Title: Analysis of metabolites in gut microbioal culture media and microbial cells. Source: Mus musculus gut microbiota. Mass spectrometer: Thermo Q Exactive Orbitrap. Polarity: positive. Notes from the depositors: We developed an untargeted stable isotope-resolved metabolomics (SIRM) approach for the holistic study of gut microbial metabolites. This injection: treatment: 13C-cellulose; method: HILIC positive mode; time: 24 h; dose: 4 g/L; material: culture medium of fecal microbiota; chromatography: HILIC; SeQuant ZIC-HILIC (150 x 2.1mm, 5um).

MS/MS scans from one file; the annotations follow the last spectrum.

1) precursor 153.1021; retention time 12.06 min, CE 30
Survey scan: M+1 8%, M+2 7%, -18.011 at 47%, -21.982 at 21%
strong (>30%): 153.1021 [precursor]
medium (5-30%): 111.0806 [C7H11O+] 123.0917 [C7H11N2+]
weak (<5%): 58.0659 [C3H8N+] 70.0659 [C4H8N+] 75.0915 81.0704 90.1103 93.0703 95.0859 96.0811 107.0495 107.0857 109.0649 109.0762 109.1014 124.0755 124.0951 125.0710 125.0962 134.0600 135.0914 [C8H11N2+] 136.0755 [C8H10NO+] 138.0786 151.0865
2) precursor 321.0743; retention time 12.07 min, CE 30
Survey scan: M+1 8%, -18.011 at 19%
strong (>30%): 146.0268 [C5H8NO2S+]
medium (5-30%): 100.0218 [C4H6NS+]
weak (<5%): 70.0657 72.0814 84.0813 105.0007 129.1021 130.0496 140.0162 [C6H6NOS+] 147.0304 148.0224 148.0601 186.0217 257.0580 275.0690 302.1341 321.0746 [precursor]
3) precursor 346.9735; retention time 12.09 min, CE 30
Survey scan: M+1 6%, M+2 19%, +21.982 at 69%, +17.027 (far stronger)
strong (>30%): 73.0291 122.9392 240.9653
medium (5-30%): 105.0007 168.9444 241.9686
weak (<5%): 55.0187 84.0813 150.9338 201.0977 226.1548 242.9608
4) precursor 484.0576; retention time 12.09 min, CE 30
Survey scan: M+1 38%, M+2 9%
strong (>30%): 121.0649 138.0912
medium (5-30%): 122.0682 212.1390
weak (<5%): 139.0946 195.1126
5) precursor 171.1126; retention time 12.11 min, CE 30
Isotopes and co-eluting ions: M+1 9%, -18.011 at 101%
strong (>30%): 171.1126 [precursor]
medium (5-30%): 81.0705 [C6H9+] 89.0714 [C3H9N2O+] 109.0650 [C7H9O+] 111.0807 [C7H11O+] 123.0805 125.1074 [C7H13N2+] 126.0913 [C7H12NO+] 152.0705
weak (<5%): 72.0451 [C3H6NO+] 72.0815 [C4H10N+] 85.0653 [C5H9O+] 99.0920 [C5H11N2+] 100.1124 [C6H14N+] 110.0684 111.0443 [C6H7O2+] 114.0009 114.0917 [C6H12NO+] 125.0962 142.0863 [C7H12NO2+] 143.1066 152.0470 153.0912 153.1022 [C8H13N2O+] 154.0861 [C8H12NO2+] 155.1177 169.0858 169.0969

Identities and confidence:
1 (153.1021): The ion is C8H13N2O+. (p = 0.98)
2 (321.0743): Likely formula C11H16N2O7S ([M+H]+, ion C11H17N2O7S+). Class: Carboxylic acids and derivatives. (p = 0.96).
Structure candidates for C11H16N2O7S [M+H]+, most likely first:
0.11 CC1(C(=O)NC(CCC(=O)O)C(=O)O)NC(C(=O)O)CS1 (in silico)
0.06 O=C(O)CCC(NC(=O)C1CSCC(C(=O)O)N1)C(=O)O (in silico)
0.83 other
3 (346.9735): Unknown.
4 (484.0576): No confident match or formula.
5 (171.1126): Likely formula C8H14N2O2 ([M+H]+, ion C8H15N2O2+). (p = 0.84).
Structure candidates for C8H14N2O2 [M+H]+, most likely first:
0.16 2-methyl-5-propan-2-yl-2,5-dihydropyrazine-3,6-diol, CC1N=C(O)C(C(C)C)N=C1O
0.03 1,5-diazecane-2,6-dione, O=C1CCCCNC(=O)CCN1
0.81 other
